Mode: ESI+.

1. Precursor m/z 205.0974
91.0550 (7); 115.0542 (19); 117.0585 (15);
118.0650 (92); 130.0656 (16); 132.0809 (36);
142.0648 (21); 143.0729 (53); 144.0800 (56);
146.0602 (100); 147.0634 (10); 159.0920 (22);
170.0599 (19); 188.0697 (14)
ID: [M+H]+ of Tryptophan (C11H12N2O2); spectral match. NC(Cc1c[nH]c2ccccc12)C(=O)O. Belongs to Organoheterocyclic compounds > Indoles and derivatives. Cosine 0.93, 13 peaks. Elutes at 0.9 min.
Assigned peaks: 170.0599: C11H8NO+ (H2O + NH3 lost); 159.0920: C10H11N2+ tryptophan immonium; 146.0602: C9H8NO+ (C2H5NO lost); 143.0729: C10H9N+•; 142.0648: C10H8N+ (CH5NO2 lost); 132.0809: C9H10N+ (piece *Cc1c[nH]c2ccccc12); 130.0656: C9H8N+ indolylmethyl (quinolinium); 118.0650: C8H8N+ (piece *c1c[nH]c2ccccc12); 117.0585: C8H7N+•; 115.0542: C9H7+ (C2H6N2O2 lost); 91.0550: C7H7+

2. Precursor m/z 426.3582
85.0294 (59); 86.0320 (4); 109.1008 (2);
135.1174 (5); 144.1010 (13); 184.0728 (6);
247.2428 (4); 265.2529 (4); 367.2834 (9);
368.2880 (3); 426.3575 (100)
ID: CAR 18:1, C25H47NO4, [M+H]+; acylcarnitine by its class-specific fragments. Elutes at 7.5 min.
Assigned peaks: 426.3575: C25H48NO4+ (precursor); 265.2529: C18H33O+; 247.2428: C18H31+; 135.1174: C10H15+; 109.1008: C8H13+; 85.0294: C4H5O2+

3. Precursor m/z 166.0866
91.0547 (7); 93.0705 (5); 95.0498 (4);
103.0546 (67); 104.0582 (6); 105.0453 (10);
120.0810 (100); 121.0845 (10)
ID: C9H11NO2, seen as [M+H]+. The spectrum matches Phenylalanine, NC(Cc1ccccc1)C(=O)O (MSI level 2). (Organic acids and derivatives / Carboxylic acids and derivatives). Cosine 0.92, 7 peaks. Elutes at 0.5 min.
Assigned peaks: 120.0810: C8H10N+ phenylalanine immonium; 103.0546: C8H7+ (CH5NO2 lost); 95.0498: C6H7O+ (C3H5NO lost); 93.0705: C7H9+ (piece *Cc1ccccc1); 91.0547: C7H7+ benzyl/tropylium

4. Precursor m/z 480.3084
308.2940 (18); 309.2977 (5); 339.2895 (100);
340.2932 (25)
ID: Lipid: LPE 18:1 (C23H46NO7P, [M+H]+). Elutes at 7.1 min.
Assigned peaks: 339.2895: C21H39O3+

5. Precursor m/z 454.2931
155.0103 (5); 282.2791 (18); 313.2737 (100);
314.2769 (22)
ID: Level 3: LPE 16:0 | C21H44NO7P | [M+H]+. Elutes at 7.0 min.
Assigned peaks: 313.2737: C19H37O3+; 282.2791: C18H36NO+; 155.0103: C3H8O5P+

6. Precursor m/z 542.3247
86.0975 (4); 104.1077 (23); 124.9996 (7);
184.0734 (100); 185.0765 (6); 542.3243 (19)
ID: Level 3: LPC 20:5 | C28H48NO7P | [M+H]+. Elutes at 6.5 min.
Assigned peaks: 542.3243: C28H49NO7P+ (precursor); 124.9996: C2H6O4P+; 104.1077: C5H14NO+; 86.0975: C5H12N+

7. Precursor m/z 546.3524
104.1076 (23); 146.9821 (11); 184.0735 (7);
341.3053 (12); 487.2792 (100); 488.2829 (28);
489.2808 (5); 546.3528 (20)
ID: Lipid LPC 18:0 (C26H54NO7P, [M+Na]+), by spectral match. Belongs to lysophosphatidylcholine. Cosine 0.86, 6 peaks. Elutes at 7.6 min.
Assigned peaks: 487.2792: C23H45NaO7P+ (C3H9N lost); 341.3053: C21H41O3+; 146.9821: C2H5NaO4P+; 104.1076: C5H14NO+

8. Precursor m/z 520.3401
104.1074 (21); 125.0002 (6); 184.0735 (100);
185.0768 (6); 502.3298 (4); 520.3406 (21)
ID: lysophosphatidylcholine; LPC 18:2; C26H50NO7P; [M+H]+. Double-bond position and branching are not determined. Elutes at 6.8 min.
Assigned peaks: 520.3406: C26H51NO7P+ (precursor); 502.3298: C26H49NO6P+ (H2O lost); 125.0002: C2H6O4P+; 104.1074: C5H14NO+

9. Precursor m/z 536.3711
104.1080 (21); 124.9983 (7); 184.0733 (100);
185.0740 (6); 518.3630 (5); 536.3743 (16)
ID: [M+H]+ of LPC 19:1, C27H54NO7P (rule-based lipid annotation). Elutes at 7.5 min.
Assigned peaks: 536.3743: C27H55NO7P+ (precursor); 518.3630: C27H53NO6P+ (H2O lost); 104.1080: C5H14NO+

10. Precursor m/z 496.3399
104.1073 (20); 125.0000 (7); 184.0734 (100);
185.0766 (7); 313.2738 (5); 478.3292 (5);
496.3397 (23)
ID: Lipid: LPC 16:0 (C24H50NO7P, [M+H]+). Elutes at 7.0 min.
Assigned peaks: 496.3397: C24H51NO7P+ (precursor); 478.3292: C24H49NO6P+ (H2O lost); 313.2738: C19H37O3+; 125.0000: C2H6O4P+; 104.1073: C5H14NO+

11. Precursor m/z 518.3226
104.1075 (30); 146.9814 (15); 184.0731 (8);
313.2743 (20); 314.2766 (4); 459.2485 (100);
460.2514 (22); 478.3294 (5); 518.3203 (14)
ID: [M+Na]+ of LPC 16:0, C24H50NO7P. Elutes at 7.0 min.
Assigned peaks: 459.2485: C21H41NaO7P+ (C3H9N lost); 313.2743: C19H37O3+; 146.9814: C2H5NaO4P+; 104.1075: C5H14NO+

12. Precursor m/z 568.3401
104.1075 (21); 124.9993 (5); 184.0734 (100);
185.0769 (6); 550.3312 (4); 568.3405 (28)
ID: Fragments are those of a lysophosphatidylcholine. Mass fits LPC 22:6, C30H50NO7P, as [M+H]+. Elutes at 6.8 min.
Assigned peaks: 568.3405: C30H51NO7P+ (precursor); 550.3312: C30H49NO6P+ (H2O lost); 124.9993: C2H6O4P+; 104.1075: C5H14NO+

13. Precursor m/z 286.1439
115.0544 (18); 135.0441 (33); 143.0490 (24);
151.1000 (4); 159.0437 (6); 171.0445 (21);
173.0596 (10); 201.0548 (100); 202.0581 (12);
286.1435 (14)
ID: Level 2: Piperine | C17H19NO3 | [M+H]+ | O=C(C=CC=Cc1ccc2c(c1)OCO2)N1CCCCC1. Belongs to Alkaloids and derivatives. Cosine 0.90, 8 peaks. Elutes at 6.0 min.
Assigned peaks: 286.1435: C17H20NO3+ (precursor); 201.0548: C12H9O3+ (piece *C(=O)C=CC=Cc1ccc2c(c1)OCO2); 173.0596: C11H9O2+ (piece *C=CC=Cc1ccc2c(c1)OCO2); 171.0445: C11H7O2+; 159.0437: C10H7O2+; 143.0490: C10H7O+; 135.0441: C8H7O2+; 115.0544: C9H7+

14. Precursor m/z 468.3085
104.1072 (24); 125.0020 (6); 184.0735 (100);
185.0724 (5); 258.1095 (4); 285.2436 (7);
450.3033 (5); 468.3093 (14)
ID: Lipid: LPC 14:0 (C22H46NO7P, [M+H]+). Elutes at 6.4 min.
Assigned peaks: 468.3093: C22H47NO7P+ (precursor); 285.2436: C17H33O3+; 104.1072: C5H14NO+

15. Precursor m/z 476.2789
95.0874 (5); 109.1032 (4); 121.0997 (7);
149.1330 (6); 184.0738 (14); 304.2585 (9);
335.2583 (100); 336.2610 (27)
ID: Ion formula C23H43NO7P+; adduct and structure open. Class: Glycerophospholipids. Elutes at 6.4 min.
Assigned peaks: 335.2583: C21H35O3+; 149.1330: C11H17+

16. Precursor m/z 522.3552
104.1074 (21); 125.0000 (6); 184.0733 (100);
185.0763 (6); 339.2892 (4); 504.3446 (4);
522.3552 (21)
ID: Fragments are those of a lysophosphatidylcholine. Mass fits LPC 18:1, C26H52NO7P, as [M+H]+. Double-bond position and branching are not determined. Elutes at 7.2 min.
Assigned peaks: 522.3552: C26H53NO7P+ (precursor); 504.3446: C26H51NO6P+ (H2O lost); 339.2892: C21H39O3+; 125.0000: C2H6O4P+; 104.1074: C5H14NO+

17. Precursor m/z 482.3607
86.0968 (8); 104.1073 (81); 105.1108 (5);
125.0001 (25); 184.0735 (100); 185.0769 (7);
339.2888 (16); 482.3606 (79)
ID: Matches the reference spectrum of LPC O-16:0: C24H52NO6P, ion [M+H]+. Belongs to ether lysophosphatidylcholine. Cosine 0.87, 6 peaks. Elutes at 7.2 min.
Assigned peaks: 482.3606: C24H53NO6P+ (precursor); 125.0001: C2H6O4P+; 104.1073: C5H14NO+; 86.0968: C5H12N+

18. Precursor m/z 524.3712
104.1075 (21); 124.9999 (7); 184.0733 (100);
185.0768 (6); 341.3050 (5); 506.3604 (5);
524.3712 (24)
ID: lysophosphatidylcholine; LPC 18:0; C26H54NO7P; [M+H]+. Elutes at 7.7 min.
Assigned peaks: 524.3712: C26H55NO7P+ (precursor); 506.3604: C26H53NO6P+ (H2O lost); 341.3050: C21H41O3+; 124.9999: C2H6O4P+; 104.1075: C5H14NO+

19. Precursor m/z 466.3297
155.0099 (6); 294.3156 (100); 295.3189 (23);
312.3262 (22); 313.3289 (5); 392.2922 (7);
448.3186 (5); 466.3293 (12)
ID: Likely formula C23H48NO6P ([M+H]+, ion C23H49NO6P+). Class: Glycerophospholipids. Elutes at 7.8 min.
Chance of each structure for C23H48NO6P [M+H]+: 0.09 CCCCCCCCC=CCCCCCCCCNCCOP(=O)(O)OCC(O)CO (in silico); 0.91 something else
Assigned peaks: 466.3293: C23H49NO6P+ (precursor); 448.3186: C23H47NO5P+ (H2O lost); 392.2922: C20H43NO4P+ (C3H6O2 lost); 312.3262: C20H42NO+; 294.3156: C20H40N+; 155.0099: C3H8O5P+

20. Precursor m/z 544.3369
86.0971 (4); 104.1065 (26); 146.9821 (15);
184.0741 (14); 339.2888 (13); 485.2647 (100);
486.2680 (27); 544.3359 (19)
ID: Level 3: C26H52NO7P | [M+Na]+ | LPC 18:1 or isomer. Double-bond position and branching are not determined. Compound class: lysophosphatidylcholine. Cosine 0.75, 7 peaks. Elutes at 7.2 min.
Assigned peaks: 544.3359: C26H52NNaO7P+ (precursor); 485.2647: C23H43NaO7P+ (C3H9N lost); 339.2888: C19H40NaO3+; 146.9821: C2H5NaO4P+; 104.1065: C5H14NO+; 86.0971: C5H12N+

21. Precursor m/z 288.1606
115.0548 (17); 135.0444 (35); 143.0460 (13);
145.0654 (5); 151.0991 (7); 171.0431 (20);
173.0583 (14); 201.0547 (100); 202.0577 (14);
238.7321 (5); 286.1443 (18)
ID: Ion formula C17H22NO3+; adduct and structure open. Class: Benzodioxoles. Elutes at 6.0 min.
Assigned peaks: 201.0547: C12H9O3+ (C5H13N lost); 145.0654: C10H9O+; 135.0444: C8H7O2+; 115.0548: C9H7+

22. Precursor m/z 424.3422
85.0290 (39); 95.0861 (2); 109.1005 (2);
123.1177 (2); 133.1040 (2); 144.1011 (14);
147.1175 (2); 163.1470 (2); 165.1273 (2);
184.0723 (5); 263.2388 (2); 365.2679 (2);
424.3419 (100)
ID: Fragments are those of a acylcarnitine. Mass fits CAR 18:2, C25H45NO4, as [M+H]+. Elutes at 7.1 min.
Assigned peaks: 424.3419: C25H46NO4+ (precursor); 165.1273: C11H17O+; 147.1175: C11H15+; 123.1177: C9H15+; 109.1005: C8H13+; 95.0861: C7H11+; 85.0290: C4H5O2+

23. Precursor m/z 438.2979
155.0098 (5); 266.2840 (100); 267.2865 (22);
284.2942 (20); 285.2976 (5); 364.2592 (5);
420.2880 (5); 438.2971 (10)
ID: Likely formula C21H44NO6P ([M+H]+, ion C21H45NO6P+). Class: Glycerophospholipids. Elutes at 7.1 min.
Assigned peaks: 438.2971: C21H45NO6P+ (precursor); 420.2880: C21H43NO5P+ (H2O lost); 266.2840: C18H36N+

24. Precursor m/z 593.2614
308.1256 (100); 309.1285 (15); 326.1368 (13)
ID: Ion formula C34H38N2NaO6+; adduct and structure open. Elutes at 6.0 min.
Assigned peaks: 326.1368: C17H21NNaO4+; 308.1256: C17H19NNaO3+

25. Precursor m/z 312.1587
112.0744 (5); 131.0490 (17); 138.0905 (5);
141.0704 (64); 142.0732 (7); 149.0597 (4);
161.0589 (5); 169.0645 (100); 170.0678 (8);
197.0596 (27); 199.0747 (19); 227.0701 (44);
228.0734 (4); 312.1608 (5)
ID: Ion formula C19H22NO3+; adduct and structure open. Class: Benzodioxoles. Elutes at 6.5 min.
Assigned peaks: 312.1608: C19H22NO3+ (precursor); 227.0701: C14H11O3+ (C5H11N lost); 197.0596: C13H9O2+; 169.0645: C12H9O+; 149.0597: C9H9O2+; 141.0704: C11H9+; 131.0490: C9H7O+

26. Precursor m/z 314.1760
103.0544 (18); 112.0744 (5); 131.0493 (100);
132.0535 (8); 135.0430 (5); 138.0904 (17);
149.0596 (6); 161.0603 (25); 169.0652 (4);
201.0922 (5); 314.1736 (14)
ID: Ion formula C19H24NO3+; adduct and structure open. Class: Benzodioxoles. Elutes at 6.5 min.
Assigned peaks: 314.1736: C19H24NO3+ (precursor); 201.0922: C13H13O2+; 169.0652: C12H9O+; 161.0603: C10H9O2+; 149.0596: C9H9O2+; 131.0493: C9H7O+; 103.0544: C8H7+

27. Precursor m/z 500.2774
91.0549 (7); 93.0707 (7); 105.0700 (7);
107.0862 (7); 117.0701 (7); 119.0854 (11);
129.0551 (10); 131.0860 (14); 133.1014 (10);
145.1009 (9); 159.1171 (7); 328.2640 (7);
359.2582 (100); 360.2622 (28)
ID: Fragments are those of a lysophosphatidylethanolamine. Mass fits LPE 20:5, C25H42NO7P, as [M+H]+. Elutes at 6.4 min.
Assigned peaks: 359.2582: C23H35O3+; 328.2640: C22H34NO+; 159.1171: C12H15+; 145.1009: C11H13+; 133.1014: C10H13+; 131.0860: C10H11+; 129.0551: C6H9O3+; 119.0854: C9H11+; 117.0701: C9H9+; 107.0862: C8H11+; 105.0700: C8H9+; 93.0707: C7H9+; 91.0549: C7H7+

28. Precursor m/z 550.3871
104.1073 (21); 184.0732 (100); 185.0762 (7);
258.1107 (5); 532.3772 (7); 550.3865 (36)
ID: [M+H]+ of LPC 20:1, C28H56NO7P (rule-based lipid annotation). Elutes at 7.8 min.
Assigned peaks: 550.3865: C28H57NO7P+ (precursor); 532.3772: C28H55NO6P+ (H2O lost); 258.1107: C8H21NO6P+; 104.1073: C5H14NO+

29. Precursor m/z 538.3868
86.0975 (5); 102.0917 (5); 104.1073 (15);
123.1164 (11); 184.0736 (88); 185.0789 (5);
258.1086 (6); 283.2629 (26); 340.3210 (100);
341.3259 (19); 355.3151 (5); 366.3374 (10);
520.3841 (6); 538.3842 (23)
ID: LPC 19:0, C27H56NO7P, [M+H]+; lysophosphatidylcholine by its class-specific fragments. Elutes at 7.9 min.
Assigned peaks: 538.3842: C27H57NO7P+ (precursor); 366.3374: C23H44NO2+; 340.3210: C21H42NO2+; 283.2629: C18H35O2+; 123.1164: C9H15+; 104.1073: C5H14NO+; 102.0917: C5H12NO+; 86.0975: C5H12N+

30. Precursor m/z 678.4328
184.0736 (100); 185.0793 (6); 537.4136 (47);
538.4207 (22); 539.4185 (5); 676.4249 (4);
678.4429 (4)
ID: No confident match or formula. Elutes at 8.0 min.

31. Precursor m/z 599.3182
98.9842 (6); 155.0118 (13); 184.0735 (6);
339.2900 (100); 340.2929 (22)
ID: Likely formula C27H51O12P ([M+H]+, ion C27H52O12P+). Class: Glycerophospholipids. Elutes at 7.0 min.
Assigned peaks: 339.2900: C21H39O3+; 98.9842: H4O4P+

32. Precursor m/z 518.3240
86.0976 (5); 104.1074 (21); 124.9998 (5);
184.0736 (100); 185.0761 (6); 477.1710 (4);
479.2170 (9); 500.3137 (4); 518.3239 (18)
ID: Fragments are those of a lysophosphatidylcholine. Mass fits LPC 18:3, C26H48NO7P, as [M+H]+. Elutes at 6.5 min.
Assigned peaks: 518.3239: C26H49NO7P+ (precursor); 500.3137: C26H47NO6P+ (H2O lost); 124.9998: C2H6O4P+; 104.1074: C5H14NO+; 86.0976: C5H12N+

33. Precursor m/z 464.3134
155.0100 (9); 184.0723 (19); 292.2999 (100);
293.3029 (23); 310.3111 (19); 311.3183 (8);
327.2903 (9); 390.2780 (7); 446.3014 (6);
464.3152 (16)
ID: Likely formula C23H46NO6P ([M+H]+, ion C23H47NO6P+). Class: Glycerophospholipids. Elutes at 7.3 min.
Chance of each structure for C23H46NO6P [M+H]+: 0.14 CCCCCC=CCC=CCCCCCCCCNCCOP(=O)(O)OCC(O)CO (in silico); 0.86 something else
Assigned peaks: 464.3152: C23H47NO6P+ (precursor); 390.2780: C20H41NO4P+ (C3H6O2 lost); 327.2903: C20H39O3+; 310.3111: C20H40NO+; 292.2999: C20H38N+; 155.0100: C3H8O5P+

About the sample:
Source given for the study: food metagenome
Acquired on: maXis
Method: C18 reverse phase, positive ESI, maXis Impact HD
Material: food
Extract: ethanol-water
Study: GFOP - Food - Plate1-26;28
